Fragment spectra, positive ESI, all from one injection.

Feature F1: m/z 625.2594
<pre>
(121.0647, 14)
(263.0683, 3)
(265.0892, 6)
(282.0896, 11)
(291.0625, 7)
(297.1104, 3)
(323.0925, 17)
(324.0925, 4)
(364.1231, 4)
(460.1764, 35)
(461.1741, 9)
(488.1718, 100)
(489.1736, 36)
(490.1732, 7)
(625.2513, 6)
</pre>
C36H37N2O8+; most likely C36H36N2O8 as [M+H]+. No structure assigned. tR 12.3 min.
Assigned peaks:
  121.0647: C8H9O+
  265.0892: C10H17O8+
  282.0896: C20H12NO+
  291.0625: C18H11O4+
  323.0925: C22H13NO2+•
  460.1764: C30H24N2O3+•
  461.1741: C31H25O4+
  488.1718: C31H24N2O4+•
  625.2513: C36H37N2O8+ precursor
Structure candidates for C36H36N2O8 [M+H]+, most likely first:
  Cannabisin D, COc1cc(C2c3cc(O)c(OC)cc3C=C(C(=O)NCCc3ccc(O)cc3)C2C(=O)NCCc2ccc(O)cc2)ccc1O (0.11)
  COc1cc(C2c3cc(O)c(OC)cc3C(=CC(=O)NCCc3ccc(O)cc3)C2C(=O)NCCc2ccc(O)cc2)ccc1O (0.05)
  Grossamide or its isomer, COc1cc(C2Oc3c(OC)cc(C=CC(=O)NCCc4ccc(O)cc4)cc3C2C(=O)NCCc2ccc(O)cc2)ccc1O (0.03)
  COc1cc(C=C(C(=O)NCCc2ccc(O)cc2)C(=Cc2ccc(O)c(OC)c2)C(=O)NCCc2ccc(O)cc2)ccc1O (0.03)
  other (0.78)

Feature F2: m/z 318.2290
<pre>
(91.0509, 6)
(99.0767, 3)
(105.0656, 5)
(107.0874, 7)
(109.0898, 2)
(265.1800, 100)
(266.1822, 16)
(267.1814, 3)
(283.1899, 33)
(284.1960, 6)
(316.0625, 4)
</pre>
C16H32NO5+; most likely C16H28O5 as [M+NH4]+. No structure assigned. tR 15.4 min.
Assigned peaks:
  265.1800: C16H25O3+ (loss of 2 H2O + NH3)
  283.1899: C16H27O4+ (loss of H2O + NH3)

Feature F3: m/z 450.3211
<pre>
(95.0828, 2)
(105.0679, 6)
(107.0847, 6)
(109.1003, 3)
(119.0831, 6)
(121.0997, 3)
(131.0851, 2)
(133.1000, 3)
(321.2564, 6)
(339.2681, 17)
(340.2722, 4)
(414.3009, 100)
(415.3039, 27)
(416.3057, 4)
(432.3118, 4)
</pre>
Ion formula C26H44NO5+; adduct and structure open. Likely class: Steroids and steroid derivatives. Possibly formed in the source. tR 16.8 min.
Assigned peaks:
  107.0847: C8H11+
  321.2564: C24H33+
  339.2681: C24H35O+
  414.3009: C26H40NO3+ (loss of 2 H2O)

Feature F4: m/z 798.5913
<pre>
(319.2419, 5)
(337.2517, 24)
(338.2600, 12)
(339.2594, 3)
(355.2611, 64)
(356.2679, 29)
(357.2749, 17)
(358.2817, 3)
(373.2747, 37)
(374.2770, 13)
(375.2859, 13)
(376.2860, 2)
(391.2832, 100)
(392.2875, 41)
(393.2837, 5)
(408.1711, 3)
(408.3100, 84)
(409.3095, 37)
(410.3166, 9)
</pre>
Ion formula C48H80NO8+; adduct and structure open. This ion alone may not settle the call. tR 18.3 min.
Assigned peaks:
  319.2419: C24H31+
  337.2517: C24H33O+
  338.2600: C24H34O+•
  355.2611: C24H35O2+
  356.2679: C24H36O2+•
  357.2749: C24H37O2+
  373.2747: C27H35N+•
  375.2859: C24H39O3+
  391.2832: C24H39O4+
  393.2837: C20H41O7+
  408.3100: C24H42NO4+
  409.3095: C28H41O2+

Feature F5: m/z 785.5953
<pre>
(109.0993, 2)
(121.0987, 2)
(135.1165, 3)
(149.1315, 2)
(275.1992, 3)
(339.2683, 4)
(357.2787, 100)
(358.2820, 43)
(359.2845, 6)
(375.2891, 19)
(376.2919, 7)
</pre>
Ion formula C48H81O8+; adduct and structure open. tR 19.9 min.
Assigned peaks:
  339.2683: C24H35O+
  357.2787: C24H37O2+
  375.2891: C24H39O3+
Structure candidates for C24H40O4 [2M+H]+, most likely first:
  ChenoDeoxyCholic acid, CC(CCC(=O)O)C1CCC2C3C(O)CC4CC(O)CCC4(C)C3CCC12C (0.30)
  Hyodeoxycholic acid, CC(CCC(=O)O)C1CCC2C3CC(O)C4CC(O)CCC4(C)C3CCC12C (0.06)
  other (0.64)

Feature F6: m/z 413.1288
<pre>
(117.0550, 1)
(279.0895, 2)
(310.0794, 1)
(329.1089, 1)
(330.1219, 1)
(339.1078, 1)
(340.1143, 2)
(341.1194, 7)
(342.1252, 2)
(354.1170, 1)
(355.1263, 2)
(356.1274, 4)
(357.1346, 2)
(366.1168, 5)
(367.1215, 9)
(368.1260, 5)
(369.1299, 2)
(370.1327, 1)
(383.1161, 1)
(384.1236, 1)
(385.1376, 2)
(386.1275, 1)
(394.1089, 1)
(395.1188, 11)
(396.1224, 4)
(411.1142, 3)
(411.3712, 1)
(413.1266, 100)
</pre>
Formula only (level 4): C15H15F3N8O3, [M+H]+. tR 24.6 min.
Assigned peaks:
  117.0550: C5H9O3+
  329.1089: C13H13N8O3+ (loss of C2H3F3)
  339.1078: C15H12FN8O+ (loss of H4F2O2)
  356.1274: C13H16F2N7O3+ (loss of C2FN)
  367.1215: C14H14F3N8O+ (loss of CH2O2)
  368.1260: C14H16F2N7O3+ (loss of CFN)
  383.1161: C14H14F3N8O2+ (loss of CH2O)
  384.1236: C14H15F3N8O2+•
  394.1089: C15H13F3N8O2+•
  395.1188: C15H14F3N8O2+ (loss of H2O)
  413.1266: C15H16F3N8O3+ precursor

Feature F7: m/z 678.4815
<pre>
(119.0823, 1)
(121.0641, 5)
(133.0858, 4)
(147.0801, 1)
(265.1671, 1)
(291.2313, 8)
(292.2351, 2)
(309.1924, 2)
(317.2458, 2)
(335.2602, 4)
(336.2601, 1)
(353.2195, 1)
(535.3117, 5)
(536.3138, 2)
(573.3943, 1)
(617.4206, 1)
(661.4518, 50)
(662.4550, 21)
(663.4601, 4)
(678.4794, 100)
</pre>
C35H68NO11+; most likely C35H64O11 as [M+NH4]+. No structure assigned. tR 25.4 min.
Assigned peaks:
  121.0641: C8H9O+
  133.0858: C6H13O3+
  291.2313: C19H31O2+
  535.3117: C26H47O11+
  661.4518: C35H65O11+ (loss of NH3)
  678.4794: C35H68NO11+ precursor
Structure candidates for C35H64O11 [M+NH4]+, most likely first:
  CCCCCCCCCc1ccc(OCCOCCOCCOCCOCCOCCOCCOCCOCCOCCO)cc1 (0.49)
  CC(C)CCCCCCc1ccc(OCCOCCOCCOCCOCCOCCOCCOCCOCCOCCO)cc1 (0.04)
  CCCCCCCCCc1ccccc1OCCOCCOCCOCCOCCOCCOCCOCCOCCOCCO (0.04)
  CC(C)C(C)CC(C)(C)c1ccc(OCCOCCOCCOCCOCCOCCOCCOCCOCCOCCO)cc1 (0.04)
  CCCCCCC(C)(C)c1ccc(OCCOCCOCCOCCOCCOCCOCCOCCOCCOCCO)cc1 (0.04)
  other (0.35)

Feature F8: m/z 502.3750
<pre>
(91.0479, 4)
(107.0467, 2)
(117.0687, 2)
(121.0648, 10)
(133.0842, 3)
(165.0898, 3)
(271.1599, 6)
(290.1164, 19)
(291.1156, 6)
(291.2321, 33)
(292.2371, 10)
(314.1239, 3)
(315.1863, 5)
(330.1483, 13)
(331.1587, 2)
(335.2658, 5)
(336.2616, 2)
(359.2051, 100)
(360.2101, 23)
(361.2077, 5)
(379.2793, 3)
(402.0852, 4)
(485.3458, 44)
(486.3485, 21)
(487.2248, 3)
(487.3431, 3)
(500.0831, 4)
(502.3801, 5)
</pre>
C27H52NO7+; most likely C27H48O7 as [M+NH4]+. No structure assigned. tR 25.7 min.
Assigned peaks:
  121.0648: C8H9O+
  359.2051: C18H31O7+
  485.3458: C27H49O7+ (loss of NH3)
Structure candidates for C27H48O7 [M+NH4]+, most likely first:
  CCCCCCC(C)(C)c1ccc(OCCOCCOCCOCCOCCOCCO)cc1 (0.16)
  CCCCCCCCCc1ccc(OCCOCCOCCOCCOCCOCCO)cc1 (0.04)
  other (0.80)

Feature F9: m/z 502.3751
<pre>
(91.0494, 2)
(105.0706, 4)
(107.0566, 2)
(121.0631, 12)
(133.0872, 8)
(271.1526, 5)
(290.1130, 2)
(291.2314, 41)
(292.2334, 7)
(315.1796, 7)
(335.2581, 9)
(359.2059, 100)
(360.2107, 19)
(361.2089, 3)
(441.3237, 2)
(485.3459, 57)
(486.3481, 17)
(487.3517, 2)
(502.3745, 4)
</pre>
C27H52NO7+; most likely C27H48O7 as [M+NH4]+. No structure assigned. tR 25.9 min.
Assigned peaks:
  271.1526: C14H23O5+
  315.1796: C16H27O6+
  359.2059: C18H31O7+
  485.3459: C27H49O7+ (loss of NH3)
  502.3745: C27H52NO7+ precursor
Structure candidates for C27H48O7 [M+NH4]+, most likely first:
  CCCCCCC(C)(C)c1ccc(OCCOCCOCCOCCOCCOCCO)cc1 (0.16)
  CCCCCCCCCc1ccc(OCCOCCOCCOCCOCCOCCO)cc1 (0.04)
  other (0.80)

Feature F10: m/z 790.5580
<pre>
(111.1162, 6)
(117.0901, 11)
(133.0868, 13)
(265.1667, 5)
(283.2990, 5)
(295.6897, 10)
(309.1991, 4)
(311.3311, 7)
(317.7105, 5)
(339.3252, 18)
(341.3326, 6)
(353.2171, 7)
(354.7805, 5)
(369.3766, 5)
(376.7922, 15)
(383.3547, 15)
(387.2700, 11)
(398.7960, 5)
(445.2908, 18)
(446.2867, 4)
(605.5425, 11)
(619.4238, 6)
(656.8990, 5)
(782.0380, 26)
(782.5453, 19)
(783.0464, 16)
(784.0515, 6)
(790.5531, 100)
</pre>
PS 36:1, C42H80NO10P, [M+H]+; phosphatidylserine by its class-specific fragments. tR 31.6 min.
Assigned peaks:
  111.1162: C8H15+
  117.0901: C6H13O2+
  265.1667: C15H23NO3+•
  283.2990: C19H39O+
  311.3311: C21H43O+
  339.3252: C22H43O2+
  383.3547: C27H45N+•
  387.2700: C21H39O6+
  445.2908: C20H46O8P+
  446.2867: C19H45NO8P+
  790.5531: C42H81NO10P+ precursor

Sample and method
Source: Bacteria (unidentified marine isolate)
Mass spectrometer: micrOTOF-Q II
Study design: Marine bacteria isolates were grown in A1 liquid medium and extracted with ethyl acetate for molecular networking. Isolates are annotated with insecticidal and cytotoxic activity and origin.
Extract: ethyl acetate
Medium: A1 liquid medium
Insecticidal activity class: C
Material: bacterial culture extract
Method: C18 reverse phase, ESI positive, micrOTOF-Q II
Setting: cnidarian-associated
Data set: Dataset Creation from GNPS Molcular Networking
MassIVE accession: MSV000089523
